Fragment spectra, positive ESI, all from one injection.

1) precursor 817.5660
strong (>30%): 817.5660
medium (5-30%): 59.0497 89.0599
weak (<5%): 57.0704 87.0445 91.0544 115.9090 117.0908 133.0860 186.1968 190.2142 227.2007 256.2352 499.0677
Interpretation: Ion C42H82NaO13+, likely [M+Na]+ of C42H82O13; structure open. Another ion of the same compound would help confirm this. (p = 0.91). RT = 9.2 min.
Peak assignments: 817.5660 C42H82NaO13+ (precursor); 227.2007 C14H27O2+; 117.0908 C6H13O2+; 91.0544 C7H7+; 89.0599 C4H9O2+; 87.0445 C4H7O2+; 59.0497 C3H7O+; 57.0704 C4H9+

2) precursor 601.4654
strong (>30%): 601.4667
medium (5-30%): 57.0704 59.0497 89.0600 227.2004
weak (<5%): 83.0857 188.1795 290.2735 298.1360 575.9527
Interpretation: Ion C32H66NaO8+, likely [M+Na]+ of C32H66O8; structure open. Another ion of the same compound would help confirm this. (p = 0.92). RT = 9.2 min.
Peak assignments: 601.4667 C32H66NaO8+ (precursor); 227.2004 C14H27O2+; 83.0857 C6H11+; 59.0497 C3H7O+; 57.0704 C4H9+

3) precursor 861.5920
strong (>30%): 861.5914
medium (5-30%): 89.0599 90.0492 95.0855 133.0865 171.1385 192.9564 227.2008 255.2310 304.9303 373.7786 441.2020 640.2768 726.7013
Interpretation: Ion C44H86NaO14+, likely [M+Na]+ of C44H86O14; structure open. Another ion of the same compound would help confirm this. (p = 0.92). RT = 9.2 min.
Peak assignments: 861.5914 C44H86NaO14+ (precursor); 255.2310 C16H31O2+; 227.2008 C14H27O2+; 171.1385 C10H19O2+; 95.0855 C7H11+; 89.0599 C4H9O2+

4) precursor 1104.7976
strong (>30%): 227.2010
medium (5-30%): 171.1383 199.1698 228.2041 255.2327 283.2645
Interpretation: Unknown. RT = 9.4 min

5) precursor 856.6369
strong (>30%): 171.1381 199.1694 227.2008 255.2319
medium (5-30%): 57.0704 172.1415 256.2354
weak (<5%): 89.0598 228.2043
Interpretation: Ion C44H90NO14+, likely [M+NH4]+ of C44H86O14; structure open. (p = 0.99). RT = 9.2 min.
Ranked candidates for C44H86O14 [M+NH4]+: 25% CCCCCCCCCCCC(=O)OCCOCCOCCOCCOCCOCCOCCOCCOCCOCCOCCOC(=O)CCCCCCCCC; 16% CCCCCCCCCCCCCC(=O)OCCOCCOCCOCCOCCOCCOCCOCCOCCOCCOCCOC(=O)CCCCCCC (in silico); 59% other
Peak assignments: 255.2319 C16H31O2+; 227.2008 C14H27O2+; 199.1694 C12H23O2+; 171.1381 C10H19O2+; 57.0704 C4H9+

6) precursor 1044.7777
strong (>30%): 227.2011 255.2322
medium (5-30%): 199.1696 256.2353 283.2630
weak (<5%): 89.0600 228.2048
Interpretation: Unknown. RT = 9.8 min

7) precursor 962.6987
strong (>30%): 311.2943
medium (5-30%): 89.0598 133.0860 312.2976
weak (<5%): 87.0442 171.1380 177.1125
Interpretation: Ion C48H100NO17+, likely [M+NH4]+ of C48H96O17; structure open. (p = 0.93). RT = 8.7 min.
Ranked candidates for C48H96O17 [M+NH4]+: 20% CCCCCCCCCCCCCCCCCC(=O)OCCOCCOCCOCCOCCOCCOCCOCCOCCOCCOCCOCCOCCOCCOCCO (in silico); 80% other
Peak assignments: 311.2943 C20H39O2+; 89.0598 C4H9O2+; 87.0442 C4H7O2+

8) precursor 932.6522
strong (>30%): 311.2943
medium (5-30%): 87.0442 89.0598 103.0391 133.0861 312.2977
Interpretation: Ion C46H94NO17+, likely [M+NH4]+ of C46H90O17; structure open. Class: Carboxylic acids and derivatives. (p = 0.97). RT = 8.6 min.
Ranked candidates for C46H90O17 [M+NH4]+: 19% CCCCCCCCCCCCCCCCCC(=O)OCCOCCOCCOCCOCCOCCOCCOCCOCCOCCOCCOCCOCCOCC(=O)O (in silico); 81% other
Peak assignments: 311.2943 C20H39O2+; 103.0391 C4H7O3+; 89.0598 C4H9O2+; 87.0442 C4H7O2+

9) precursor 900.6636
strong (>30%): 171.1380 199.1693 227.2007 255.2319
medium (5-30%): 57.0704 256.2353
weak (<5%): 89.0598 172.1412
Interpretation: Ion C46H94NO15+, likely [M+NH4]+ of C46H90O15; structure open. Class: Glycerolipids. (p = 0.94). RT = 9.2 min.
Ranked candidates for C46H90O15 [M+NH4]+: 48% CCCCCCCCCCCC(=O)OCCOCCOCCOCCOCCOCCOCCOCCOCCOCCOCCOCCOC(=O)CCCCCCCCC; 8% CCCCCCCCCCCCCC(=O)OCCOCCOCCOCCOCCOCCOCCOCCOCCOCCOCCOCCOC(=O)CCCCCCC (in silico); 44% other
Peak assignments: 255.2319 C16H31O2+; 227.2007 C14H27O2+; 199.1693 C12H23O2+; 171.1380 C10H19O2+; 89.0598 C4H9O2+; 57.0704 C4H9+

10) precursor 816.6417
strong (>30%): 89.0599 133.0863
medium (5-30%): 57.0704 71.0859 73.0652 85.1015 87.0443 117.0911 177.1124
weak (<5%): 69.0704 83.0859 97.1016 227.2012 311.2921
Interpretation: Ion C42H90NO13+, likely [M+NH4]+ of C42H86O13; structure open. Class: Organooxygen compounds. (p = 0.97). RT = 9.1 min.
Ranked candidates for C42H86O13 [M+NH4]+: 49% CCCCCCCCCCCCCCCCCCOCCOCCOCCOCCOCCOCCOCCOCCOCCOCCOCCOCCO; 51% other
Peak assignments: 227.2012 C14H27O2+; 117.0911 C6H13O2+; 89.0599 C4H9O2+; 87.0443 C4H7O2+; 85.1015 C6H13+; 83.0859 C6H11+; 73.0652 C4H9O+; 71.0859 C5H11+; 57.0704 C4H9+

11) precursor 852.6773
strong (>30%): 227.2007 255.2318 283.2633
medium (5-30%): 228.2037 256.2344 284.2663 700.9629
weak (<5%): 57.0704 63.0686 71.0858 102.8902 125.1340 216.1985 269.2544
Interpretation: Ion C46H94NO12+, likely [M+NH4]+ of C46H90O12; structure open. Class: Glycerolipids. (p = 0.93). RT = 10.3 min.
Ranked candidates for C46H90O12 [M+NH4]+: 48% CCCCCCCCCCCCCCCC(=O)OCCOCCOCCOCCOCCOCCOCCOCCOCCOC(=O)CCCCCCCCCCC; 6% CCCCCCCCCCCCCC(=O)OCCOCCOCCOCCOCCOCCOCCOCCOCCOC(=O)CCCCCCCCCCCCC (in silico); 46% other
Peak assignments: 283.2633 C18H35O2+; 255.2318 C16H31O2+; 227.2007 C14H27O2+; 57.0704 C4H9+

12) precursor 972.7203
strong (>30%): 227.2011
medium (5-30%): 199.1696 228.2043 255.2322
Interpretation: Ion C50H102NO16+, likely [M+NH4]+ of C50H98O16; structure open. Class: Glycerolipids. (p = 0.94). RT = 9.5 min.
Ranked candidates for C50H98O16 [M+NH4]+: 30% CCCCCCCCCCCC(=O)OCCOCCOCCOCCOCCOCCOCCOCCOCCOCCOCCOCCOCCOC(=O)CCCCCCCCCCC; 8% CCCCCCCCCCCCCC(=O)OCCOCCOCCOCCOCCOCCOCCOCCOCCOCCOCCOCCOCCOC(=O)CCCCCCCCC (in silico); 62% other
Peak assignments: 255.2322 C16H31O2+; 227.2011 C14H27O2+; 199.1696 C12H23O2+

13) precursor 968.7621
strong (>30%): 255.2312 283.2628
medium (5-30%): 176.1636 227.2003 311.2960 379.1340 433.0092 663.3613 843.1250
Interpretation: Not annotated. RT = 10.7 min

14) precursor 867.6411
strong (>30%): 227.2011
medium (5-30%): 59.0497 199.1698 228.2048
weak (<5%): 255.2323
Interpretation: Composition C46H91O14+; not identified further. Another ion of the same compound would help confirm this. (p = 0.92). RT = 9.6 min.
Peak assignments: 255.2323 C16H31O2+; 227.2011 C14H27O2+; 199.1698 C12H23O2+; 59.0497 C3H7O+

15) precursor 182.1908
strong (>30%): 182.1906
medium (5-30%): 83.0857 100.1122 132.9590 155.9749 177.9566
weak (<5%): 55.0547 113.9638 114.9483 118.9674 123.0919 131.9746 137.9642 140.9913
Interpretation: Composition C12H24N+; not identified further. Class: Organonitrogen compounds. (p = 1.00). RT = 11.8 min.
Peak assignments: 182.1906 C12H24N+ (precursor); 100.1122 C6H14N+; 83.0857 C6H11+; 55.0547 C4H7+

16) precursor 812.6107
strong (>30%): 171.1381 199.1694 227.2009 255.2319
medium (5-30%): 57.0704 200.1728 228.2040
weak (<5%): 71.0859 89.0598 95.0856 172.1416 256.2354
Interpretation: Ion C42H86NO13+, likely [M+NH4]+ of C42H82O13; structure open. (p = 0.98). RT = 9.2 min.
Ranked candidates for C42H82O13 [M+NH4]+: 32% CCCCCCCCCCCC(=O)OCCOCCOCCOCCOCCOCCOCCOCCOCCOCCOC(=O)CCCCCCCCC; 9% CCCCCCCCCCCCCC(=O)OCCOCCOCCOCCOCCOCCOCCOCCOCCOCCOC(=O)CCCCCCC (in silico); 59% other
Peak assignments: 255.2319 C16H31O2+; 227.2009 C14H27O2+; 199.1694 C12H23O2+; 171.1381 C10H19O2+; 57.0704 C4H9+

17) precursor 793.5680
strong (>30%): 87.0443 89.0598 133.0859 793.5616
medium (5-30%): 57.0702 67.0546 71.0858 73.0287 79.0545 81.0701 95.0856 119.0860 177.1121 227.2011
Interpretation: Ion C40H82NaO13+, likely [M+Na]+ of C40H82O13; structure open. Class: Organooxygen compounds. Another ion of the same compound would help confirm this. (p = 0.92). RT = 8.5 min.
Peak assignments: 793.5616 C40H82NaO13+ (precursor); 227.2011 C14H27O2+; 119.0860 C9H11+; 95.0856 C7H11+; 89.0598 C4H9O2+; 87.0443 C4H7O2+; 81.0701 C6H9+; 79.0545 C6H7+; 73.0287 C3H5O2+; 71.0858 C5H11+; 67.0546 C5H7+; 57.0702 C4H9+

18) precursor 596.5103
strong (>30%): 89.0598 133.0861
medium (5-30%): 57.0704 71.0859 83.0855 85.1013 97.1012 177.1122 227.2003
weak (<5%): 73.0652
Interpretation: Ion C32H70NO8+, likely [M+NH4]+ of C32H66O8; structure open. (p = 0.96). RT = 9.2 min.
Ranked candidates for C32H66O8 [M+NH4]+: 51% CCCCCCCCCCCCCCCCCCOCCOCCOCCOCCOCCOCCOCCO; 49% other
Peak assignments: 227.2003 C14H27O2+; 97.1012 C7H13+; 85.1013 C6H13+; 83.0855 C6H11+; 71.0859 C5H11+; 57.0704 C4H9+

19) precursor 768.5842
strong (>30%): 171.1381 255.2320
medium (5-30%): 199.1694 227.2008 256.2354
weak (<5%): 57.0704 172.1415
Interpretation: Ion C40H82NO12+, likely [M+NH4]+ of C40H78O12; structure open. (p = 0.97). RT = 9.3 min.
Ranked candidates for C40H78O12 [M+NH4]+: 22% CCCCCCCCCCCCCC(=O)OCCOCCOCCOCCOCCOCCOCCOCCOCCOC(=O)CCCCCCC (in silico); 78% other
Peak assignments: 255.2320 C16H31O2+; 227.2008 C14H27O2+; 199.1694 C12H23O2+; 171.1381 C10H19O2+; 57.0704 C4H9+

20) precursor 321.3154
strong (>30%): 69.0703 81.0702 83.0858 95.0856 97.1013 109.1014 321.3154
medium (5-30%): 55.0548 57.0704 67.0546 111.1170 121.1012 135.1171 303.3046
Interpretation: Composition C22H41O+; not identified further. Class: Fatty Acyls. (p = 1.00). RT = 9.1 min.
Peak assignments: 321.3154 C22H41O+ (precursor); 303.3046 C22H39+; 135.1171 C10H15+; 121.1012 C9H13+; 111.1170 C8H15+; 109.1014 C8H13+; 97.1013 C7H13+; 95.0856 C7H11+; 83.0858 C6H11+; 81.0702 C6H9+; 69.0703 C5H9+; 67.0546 C5H7+; 57.0704 C4H9+; 55.0548 C4H7+

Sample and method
Mass spectrometer: Q Exactive
Method: C18 RP-UHPLC Q Exactive positive
Run type: blank
Data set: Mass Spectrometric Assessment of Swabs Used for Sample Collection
